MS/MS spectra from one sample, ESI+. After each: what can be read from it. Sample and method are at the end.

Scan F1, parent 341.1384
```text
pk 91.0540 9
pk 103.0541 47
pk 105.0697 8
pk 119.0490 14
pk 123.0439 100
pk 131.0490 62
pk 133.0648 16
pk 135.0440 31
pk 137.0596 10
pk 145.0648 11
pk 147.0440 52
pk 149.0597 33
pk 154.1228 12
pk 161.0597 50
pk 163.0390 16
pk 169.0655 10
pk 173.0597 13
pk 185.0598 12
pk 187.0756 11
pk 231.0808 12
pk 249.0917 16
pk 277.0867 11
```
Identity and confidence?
Ion formula C20H21O5+; adduct and structure open. (p = 1.00). Retention time: 399 s.
Fragment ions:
  231.0808: C17H11O+
  187.0756: C12H11O2+
  185.0598: C12H9O2+
  173.0597: C11H9O2+
  169.0655: C12H9O+
  163.0390: C9H7O3+
  161.0597: C10H9O2+
  149.0597: C9H9O2+
  147.0440: C9H7O2+
  145.0648: C10H9O+
  137.0596: C8H9O2+
  135.0440: C8H7O2+
  133.0648: C9H9O+
  131.0490: C9H7O+
  123.0439: C7H7O2+
  119.0490: C8H7O+
  105.0697: C8H9+
  103.0541: C8H7+
  91.0540: C7H7+

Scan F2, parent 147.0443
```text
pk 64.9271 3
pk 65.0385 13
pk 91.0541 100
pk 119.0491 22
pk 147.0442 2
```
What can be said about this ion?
Ion formula C9H7O2+; adduct and structure open. (p = 1.00). Retention time: 402 s.
Fragment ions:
  147.0442: precursor
  119.0491: C8H7O+ (CO lost)
  91.0541: C7H7+ (C2O2 lost)
  65.0385: C5H5+ (C4H2O2 lost)

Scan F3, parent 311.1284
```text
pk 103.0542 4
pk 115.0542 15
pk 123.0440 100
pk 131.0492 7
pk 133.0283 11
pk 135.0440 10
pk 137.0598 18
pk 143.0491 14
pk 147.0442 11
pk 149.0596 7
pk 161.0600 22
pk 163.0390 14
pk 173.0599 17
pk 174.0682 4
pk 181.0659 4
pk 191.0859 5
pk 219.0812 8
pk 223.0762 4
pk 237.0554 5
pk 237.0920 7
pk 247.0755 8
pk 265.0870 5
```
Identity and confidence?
Ion formula C19H19O4+; adduct and structure open. (p = 1.00). Retention time: 406 s.
Fragment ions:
  247.0755: C17H11O2+ (C2H8O2 lost)
  191.0859: C15H11+
  173.0599: C11H9O2+
  163.0390: C9H7O3+
  161.0600: C10H9O2+
  149.0596: C9H9O2+
  147.0442: C9H7O2+
  143.0491: C10H7O+
  137.0598: C8H9O2+
  135.0440: C8H7O2+
  133.0283: C8H5O2+
  131.0492: C9H7O+
  123.0440: C7H7O2+
  115.0542: C9H7+
  103.0542: C8H7+

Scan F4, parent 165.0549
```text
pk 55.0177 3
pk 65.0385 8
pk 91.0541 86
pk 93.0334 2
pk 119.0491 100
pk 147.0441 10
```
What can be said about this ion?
Ion formula C9H9O3+; adduct and structure open. Class: Cinnamic acids and derivatives. (p = 1.00). Retention time: 403 s.
Fragment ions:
  147.0441: C9H7O2+ (H2O lost)
  119.0491: C8H7O+ (CH2O2 lost)
  91.0541: C7H7+ (C2H2O3 lost)
  65.0385: C5H5+

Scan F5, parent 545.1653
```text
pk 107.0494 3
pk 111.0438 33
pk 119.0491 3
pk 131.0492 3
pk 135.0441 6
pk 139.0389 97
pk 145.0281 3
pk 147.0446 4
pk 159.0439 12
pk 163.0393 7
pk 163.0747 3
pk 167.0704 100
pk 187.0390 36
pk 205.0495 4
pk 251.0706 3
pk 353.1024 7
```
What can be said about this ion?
Ion formula C27H29O12+; adduct and structure open. (p = 0.94). Retention time: 399 s.
Fragment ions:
  353.1024: C20H17O6+
  205.0495: C11H9O4+
  187.0390: C11H7O3+
  167.0704: C9H11O3+
  163.0393: C9H7O3+
  159.0439: C10H7O2+
  147.0446: C9H7O2+
  139.0389: C7H7O3+
  135.0441: C8H7O2+
  111.0438: C6H7O2+

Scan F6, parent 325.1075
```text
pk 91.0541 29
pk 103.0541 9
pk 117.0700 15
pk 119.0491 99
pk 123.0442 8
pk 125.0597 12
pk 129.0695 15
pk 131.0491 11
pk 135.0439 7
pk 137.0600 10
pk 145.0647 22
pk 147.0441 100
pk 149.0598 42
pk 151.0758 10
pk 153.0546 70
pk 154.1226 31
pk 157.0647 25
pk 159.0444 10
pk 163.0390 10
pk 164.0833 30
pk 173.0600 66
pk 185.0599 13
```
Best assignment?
Ion C19H17O5+, likely [M+H]+ of C19H16O5; structure open. (p = 0.94). Retention time: 404 s.
Fragment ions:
  185.0599: C12H9O2+
  173.0600: C11H9O2+
  164.0833: C10H12O2+•
  163.0390: C9H7O3+
  159.0444: C10H7O2+
  157.0647: C11H9O+
  153.0546: C8H9O3+
  151.0758: C9H11O2+
  149.0598: C9H9O2+
  147.0441: C9H7O2+
  145.0647: C10H9O+
  137.0600: C8H9O2+
  135.0439: C8H7O2+
  131.0491: C9H7O+
  129.0695: C10H9+
  125.0597: C7H9O2+
  123.0442: C7H7O2+
  119.0491: C8H7O+
  117.0700: C9H9+
  103.0541: C8H7+
  91.0541: C7H7+

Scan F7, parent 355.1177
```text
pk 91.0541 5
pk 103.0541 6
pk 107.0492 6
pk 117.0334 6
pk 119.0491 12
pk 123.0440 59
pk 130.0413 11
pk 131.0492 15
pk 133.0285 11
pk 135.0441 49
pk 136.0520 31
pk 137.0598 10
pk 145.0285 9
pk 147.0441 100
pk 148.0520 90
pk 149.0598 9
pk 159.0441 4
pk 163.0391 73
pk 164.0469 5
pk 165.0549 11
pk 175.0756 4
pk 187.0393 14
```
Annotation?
Ion C20H19O6+, likely [M+H]+ of C20H18O6; structure open. (p = 0.79). Retention time: 400 s.
Fragment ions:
  187.0393: C11H7O3+
  165.0549: C9H9O3+
  163.0391: C9H7O3+
  159.0441: C10H7O2+
  149.0598: C9H9O2+
  148.0520: C9H8O2+•
  147.0441: C9H7O2+
  145.0285: C9H5O2+
  137.0598: C8H9O2+
  136.0520: C8H8O2+•
  135.0441: C8H7O2+
  133.0285: C8H5O2+
  131.0492: C9H7O+
  130.0413: C9H6O+•
  123.0440: C7H7O2+
  119.0491: C8H7O+
  117.0334: C8H5O+
  107.0492: C7H7O+
  103.0541: C8H7+
  91.0541: C7H7+

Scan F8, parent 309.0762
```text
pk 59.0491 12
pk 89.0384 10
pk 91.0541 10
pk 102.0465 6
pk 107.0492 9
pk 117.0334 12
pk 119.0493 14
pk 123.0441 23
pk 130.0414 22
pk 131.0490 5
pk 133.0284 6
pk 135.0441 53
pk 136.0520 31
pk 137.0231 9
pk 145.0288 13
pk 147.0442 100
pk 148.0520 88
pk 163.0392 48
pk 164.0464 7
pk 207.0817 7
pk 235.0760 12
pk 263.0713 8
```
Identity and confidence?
Ion formula C18H13O5+; adduct and structure open. (p = 1.00). Retention time: 400 s.
Fragment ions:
  235.0760: C16H11O2+ (C2H2O3 lost)
  163.0392: C9H7O3+
  148.0520: C9H8O2+•
  147.0442: C9H7O2+
  145.0288: C9H5O2+
  137.0231: C7H5O3+
  136.0520: C8H8O2+•
  135.0441: C8H7O2+
  133.0284: C8H5O2+
  131.0490: C9H7O+
  130.0414: C9H6O+•
  123.0441: C7H7O2+
  119.0493: C8H7O+
  117.0334: C8H5O+
  107.0492: C7H7O+
  91.0541: C7H7+
  89.0384: C7H5+

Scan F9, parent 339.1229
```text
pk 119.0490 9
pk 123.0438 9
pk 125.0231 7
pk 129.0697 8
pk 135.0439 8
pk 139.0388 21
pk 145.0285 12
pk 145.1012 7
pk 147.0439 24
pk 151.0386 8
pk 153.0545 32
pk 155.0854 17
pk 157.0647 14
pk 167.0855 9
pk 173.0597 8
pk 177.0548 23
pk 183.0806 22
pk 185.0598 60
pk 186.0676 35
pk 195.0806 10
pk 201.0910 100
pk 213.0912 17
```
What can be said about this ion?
Ion formula C20H19O5+; adduct and structure open. (p = 0.99). Retention time: 407 s.
Fragment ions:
  213.0912: C14H13O2+
  201.0910: C13H13O2+
  195.0806: C14H11O+
  186.0676: C12H10O2+•
  185.0598: C12H9O2+
  183.0806: C13H11O+
  177.0548: C10H9O3+
  173.0597: C11H9O2+
  167.0855: C13H11+
  157.0647: C11H9O+
  155.0854: C12H11+
  153.0545: C8H9O3+
  151.0386: C8H7O3+
  147.0439: C9H7O2+
  145.1012: C11H13+
  145.0285: C9H5O2+
  139.0388: C7H7O3+
  135.0439: C8H7O2+
  129.0697: C10H9+
  125.0231: C6H5O3+
  123.0438: C7H7O2+
  119.0490: C8H7O+

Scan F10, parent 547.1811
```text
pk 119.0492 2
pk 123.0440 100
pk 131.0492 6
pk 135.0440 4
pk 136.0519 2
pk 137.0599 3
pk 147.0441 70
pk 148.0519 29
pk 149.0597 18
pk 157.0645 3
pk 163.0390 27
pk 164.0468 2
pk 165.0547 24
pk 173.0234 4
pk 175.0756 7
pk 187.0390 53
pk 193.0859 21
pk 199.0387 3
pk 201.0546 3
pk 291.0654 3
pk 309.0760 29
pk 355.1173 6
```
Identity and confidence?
Ion formula C27H31O12+; adduct and structure open. (p = 0.93). Retention time: 400 s.
Fragment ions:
  355.1173: C20H19O6+
  309.0760: C18H13O5+
  193.0859: C11H13O3+
  187.0390: C11H7O3+
  175.0756: C11H11O2+
  165.0547: C9H9O3+
  163.0390: C9H7O3+
  149.0597: C9H9O2+
  148.0519: C9H8O2+•
  147.0441: C9H7O2+
  131.0492: C9H7O+
  123.0440: C7H7O2+

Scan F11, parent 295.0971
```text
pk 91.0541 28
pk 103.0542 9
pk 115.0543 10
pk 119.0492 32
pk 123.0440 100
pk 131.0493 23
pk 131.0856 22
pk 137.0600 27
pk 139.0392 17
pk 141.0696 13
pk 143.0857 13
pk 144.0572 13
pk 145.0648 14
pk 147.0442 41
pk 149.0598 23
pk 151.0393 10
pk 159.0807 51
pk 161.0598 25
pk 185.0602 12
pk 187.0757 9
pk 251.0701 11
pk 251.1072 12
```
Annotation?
Tentative composition C18H15O4+. (p = 0.65). Retention time: 405 s.
Fragment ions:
  251.1072: C17H15O2+ (CO2 lost)
  251.0701: C16H11O3+ (C2H4O lost)
  187.0757: C12H11O2+
  185.0602: C12H9O2+
  161.0598: C10H9O2+
  159.0807: C11H11O+
  151.0393: C8H7O3+
  149.0598: C9H9O2+
  147.0442: C9H7O2+
  145.0648: C10H9O+
  144.0572: C10H8O+•
  143.0857: C11H11+
  141.0696: C11H9+
  139.0392: C7H7O3+
  137.0600: C8H9O2+
  131.0856: C10H11+
  131.0493: C9H7O+
  123.0440: C7H7O2+
  119.0492: C8H7O+
  115.0543: C9H7+
  103.0542: C8H7+
  91.0541: C7H7+

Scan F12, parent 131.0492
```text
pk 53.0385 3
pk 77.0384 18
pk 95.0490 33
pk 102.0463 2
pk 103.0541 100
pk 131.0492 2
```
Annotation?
Ion formula C9H7O+; adduct and structure open. (p = 1.00). Retention time: 401 s.
Fragment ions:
  131.0492: precursor
  103.0541: C8H7+ (CO lost)
  77.0384: C6H5+ (C3H2O lost)

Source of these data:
Organism or sample type: Piper
Acquired on: Orbitrap ID-X
Preparation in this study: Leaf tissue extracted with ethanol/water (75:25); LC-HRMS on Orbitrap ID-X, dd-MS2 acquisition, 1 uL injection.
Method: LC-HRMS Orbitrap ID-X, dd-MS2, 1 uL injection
Extract: ethanol/water 75:25
Material: leaf
Study: Piper Plants LC-HRMS Screening
Tags: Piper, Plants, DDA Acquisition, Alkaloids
